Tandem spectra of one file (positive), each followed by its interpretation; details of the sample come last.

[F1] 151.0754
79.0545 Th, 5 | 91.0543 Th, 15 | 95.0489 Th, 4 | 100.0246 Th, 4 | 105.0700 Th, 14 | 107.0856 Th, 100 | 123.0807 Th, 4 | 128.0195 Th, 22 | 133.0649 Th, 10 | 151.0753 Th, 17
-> Ion C9H11O2+, likely [M+H]+ of C9H10O2; structure open. Confidence 0.94. Observed at 249 s.
Assigned peaks: m/z 79.0545 C6H7+ (C3H4O2 lost); m/z 91.0543 C7H7+ (C2H4O2 lost); m/z 95.0489 C6H7O+ (C3H4O lost); m/z 105.0700 C8H9+ (CH2O2 lost); m/z 107.0856 C8H11+ (CO2 lost); m/z 133.0649 C9H9O+ (H2O lost); m/z 151.0753 C9H11O2+ precursor
Ranked candidates for C9H10O2 [M+H]+: 3,4-Dimethylbenzoic acid, Cc1ccc(C(=O)O)cc1C: 0.22; Hydrocinnamic acid, O=C(O)CCc1ccccc1: 0.09; 3,5-dimethylbenzoic acid, Cc1cc(C)cc(C(=O)O)c1: 0.08; 2,3-dimethylbenzoic acid, Cc1cccc(C(=O)O)c1C: 0.07; 2,4-dimethylbenzoic acid, Cc1ccc(C(=O)O)c(C)c1: 0.05; none of these: 0.49

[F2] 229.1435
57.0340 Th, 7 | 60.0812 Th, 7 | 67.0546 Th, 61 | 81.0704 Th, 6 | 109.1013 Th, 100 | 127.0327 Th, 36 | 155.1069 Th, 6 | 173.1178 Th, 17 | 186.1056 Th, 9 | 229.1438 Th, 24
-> Ion C12H21O4+, likely [M+H]+ of C12H20O4; structure open. Confidence 0.94. Observed at 250 s.
Assigned peaks: m/z 57.0340 C3H5O+; m/z 67.0546 C5H7+; m/z 81.0704 C6H9+; m/z 109.1013 C8H13+; m/z 155.1069 C9H15O2+ (C3H6O2 lost); m/z 173.1178 C9H17O3+ (C3H4O lost); m/z 229.1438 C12H21O4+ precursor

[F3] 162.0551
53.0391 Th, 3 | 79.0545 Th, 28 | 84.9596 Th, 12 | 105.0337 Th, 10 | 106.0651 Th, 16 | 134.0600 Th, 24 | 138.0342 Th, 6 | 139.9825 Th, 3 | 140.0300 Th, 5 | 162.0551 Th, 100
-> The ion is C9H8NO2+. Confidence 1.00. Observed at 254 s.
Assigned peaks: m/z 53.0391 C4H5+; m/z 79.0545 C6H7+ (C3HNO2 lost); m/z 105.0337 C7H5O+ (C2H3NO lost); m/z 106.0651 C7H8N+ (C2O2 lost); m/z 134.0600 C8H8NO+ (CO lost); m/z 162.0551 C9H8NO2+ precursor

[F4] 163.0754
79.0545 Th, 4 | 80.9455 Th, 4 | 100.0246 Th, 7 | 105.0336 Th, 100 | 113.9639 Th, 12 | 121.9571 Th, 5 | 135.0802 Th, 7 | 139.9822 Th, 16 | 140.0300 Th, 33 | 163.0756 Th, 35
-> The ion is C10H11O2+. Confidence 0.94. Observed at 255 s.
Assigned peaks: m/z 79.0545 C6H7+ (C4H4O2 lost); m/z 105.0336 C7H5O+ (C3H6O lost); m/z 135.0802 C9H11O+ (CO lost); m/z 163.0756 C10H11O2+ precursor
Ranked candidates: 3-hydroxypropyl benzoate, O=C(OCCCO)c1ccccc1 as [M+H-H2O]+: 0.05; Benzoylacetone, CC(=O)CC(=O)c1ccccc1 as [M+H]+: 0.05; Allyl benzoate, C=CCOC(=O)c1ccccc1 as [M+H]+: 0.04; none of these: 0.86

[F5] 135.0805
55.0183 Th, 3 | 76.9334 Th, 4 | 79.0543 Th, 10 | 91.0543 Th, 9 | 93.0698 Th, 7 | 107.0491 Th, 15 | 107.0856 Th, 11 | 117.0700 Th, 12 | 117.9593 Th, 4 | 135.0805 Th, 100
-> The ion is C9H11O+. Confidence 1.00. Observed at 256 s.
Assigned peaks: m/z 55.0183 C3H3O+ (C6H8 lost); m/z 79.0543 C6H7+ (C3H4O lost); m/z 91.0543 C7H7+ (C2H4O lost); m/z 93.0698 C7H9+ (C2H2O lost); m/z 107.0491 C7H7O+ (C2H4 lost); m/z 107.0856 C8H11+ (CO lost); m/z 117.0700 C9H9+ (H2O lost); m/z 135.0805 C9H11O+ precursor
Ranked candidates for C9H12O2 [M+H-H2O]+: 3a-hydroxy-5,6,7,7a-tetrahydro-4H-inden-1-one, O=C1C=CC2(O)CCCCC12: 0.05; 7-hydroxy-3a,4,5,6,7,7a-hexahydroinden-1-one, O=C1C=CC2CCCC(O)C12: 0.03; 3-(cyclohexen-1-yl)prop-2-enoic acid, O=C(O)C=CC1=CCCCC1: 0.03; none of these: 0.89

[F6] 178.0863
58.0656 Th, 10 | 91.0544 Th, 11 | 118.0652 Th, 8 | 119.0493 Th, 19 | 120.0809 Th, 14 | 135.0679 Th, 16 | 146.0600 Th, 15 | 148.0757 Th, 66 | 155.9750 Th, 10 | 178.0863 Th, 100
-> The ion is C10H12NO2+. Confidence 0.94. Observed at 258 s.
Assigned peaks: m/z 58.0656 C3H8N+; m/z 91.0544 C7H7+ (C3H5NO2 lost); m/z 118.0652 C8H8N+ (C2H4O2 lost); m/z 119.0493 C8H7O+ (C2H5NO lost); m/z 120.0809 C8H10N+ (C2H2O2 lost); m/z 135.0679 C8H9NO+•; m/z 146.0600 C9H8NO+ (CH4O lost); m/z 148.0757 C9H10NO+ (CH2O lost); m/z 178.0863 C10H12NO2+ precursor

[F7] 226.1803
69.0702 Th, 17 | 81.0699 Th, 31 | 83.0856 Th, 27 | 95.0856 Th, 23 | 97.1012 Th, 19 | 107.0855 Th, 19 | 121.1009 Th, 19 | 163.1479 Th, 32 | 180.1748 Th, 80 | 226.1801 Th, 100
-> The ion is C13H24NO2+. Confidence 1.00. Observed at 259 s.
Assigned peaks: m/z 69.0702 C5H9+; m/z 81.0699 C6H9+; m/z 83.0856 C6H11+; m/z 95.0856 C7H11+; m/z 97.1012 C7H13+; m/z 107.0855 C8H11+; m/z 121.1009 C9H13+; m/z 163.1479 C12H19+ (CH5NO2 lost); m/z 180.1748 C12H22N+ (CH2O2 lost); m/z 226.1801 C13H24NO2+ precursor

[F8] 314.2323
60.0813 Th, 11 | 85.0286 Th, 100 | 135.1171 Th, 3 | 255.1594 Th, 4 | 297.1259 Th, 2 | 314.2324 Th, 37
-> Level 3: CAR 10:1 | C17H31NO4 | [M+H]+. Observed at 261 s.
Assigned peaks: m/z 60.0813 C3H10N+; m/z 85.0286 C4H5O2+; m/z 314.2324 C17H32NO4+ precursor

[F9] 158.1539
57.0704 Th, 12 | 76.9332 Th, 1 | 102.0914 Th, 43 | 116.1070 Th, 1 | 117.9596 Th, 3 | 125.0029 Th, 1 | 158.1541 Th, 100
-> Ion C9H20NO+, likely [M+H]+ of C9H19NO; structure open. Confidence 0.98. Observed at 276 s.
Assigned peaks: m/z 57.0704 C4H9+; m/z 102.0914 C5H12NO+ (C4H8 lost); m/z 158.1541 C9H20NO+ precursor

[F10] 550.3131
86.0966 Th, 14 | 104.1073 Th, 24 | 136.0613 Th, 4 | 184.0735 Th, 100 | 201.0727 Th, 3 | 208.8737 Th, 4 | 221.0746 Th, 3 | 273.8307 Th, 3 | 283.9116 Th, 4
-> The ion is C26H49NO9P+. Class: Glycerophospholipids. Confidence 0.93. Observed at 281 s.
Assigned peaks: m/z 86.0966 C5H12N+; m/z 104.1073 C5H14NO+; m/z 184.0735 C5H15NO4P+

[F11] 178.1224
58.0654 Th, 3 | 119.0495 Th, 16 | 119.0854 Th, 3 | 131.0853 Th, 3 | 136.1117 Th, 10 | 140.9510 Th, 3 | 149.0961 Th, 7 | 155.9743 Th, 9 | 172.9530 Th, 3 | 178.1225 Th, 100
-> The ion is C11H16NO+. Confidence 0.99. Observed at 283 s.
Assigned peaks: m/z 58.0654 C3H8N+; m/z 119.0495 C8H7O+ (C3H9N lost); m/z 119.0854 C9H11+ (C2H5NO lost); m/z 131.0853 C10H11+ (CH5NO lost); m/z 136.1117 C9H14N+ (C2H2O lost); m/z 149.0961 C10H13O+ (CH3N lost); m/z 178.1225 C11H16NO+ precursor

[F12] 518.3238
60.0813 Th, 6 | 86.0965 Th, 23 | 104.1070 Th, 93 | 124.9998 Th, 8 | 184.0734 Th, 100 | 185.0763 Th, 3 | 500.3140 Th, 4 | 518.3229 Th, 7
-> Lipid: LPC 18:3 (C26H48NO7P, [M+H]+). Observed at 285 s.
Assigned peaks: m/z 60.0813 C3H10N+; m/z 86.0965 C5H12N+; m/z 104.1070 C5H14NO+; m/z 124.9998 C2H6O4P+; m/z 184.0734 C5H15NO4P+; m/z 500.3140 C26H47NO6P+ (H2O lost); m/z 518.3229 C26H49NO7P+ precursor

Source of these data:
Sample origin: Mus musculus
Instrument: Q Exactive
Study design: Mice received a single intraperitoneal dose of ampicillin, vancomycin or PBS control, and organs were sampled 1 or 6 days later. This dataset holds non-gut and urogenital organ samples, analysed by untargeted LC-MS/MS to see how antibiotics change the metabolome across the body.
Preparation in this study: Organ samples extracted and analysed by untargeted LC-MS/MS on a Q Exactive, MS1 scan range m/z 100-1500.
Material: blood
Sex: female
Study: ABX 3D Mouse Plates 22-28
Keywords: 3DMouse
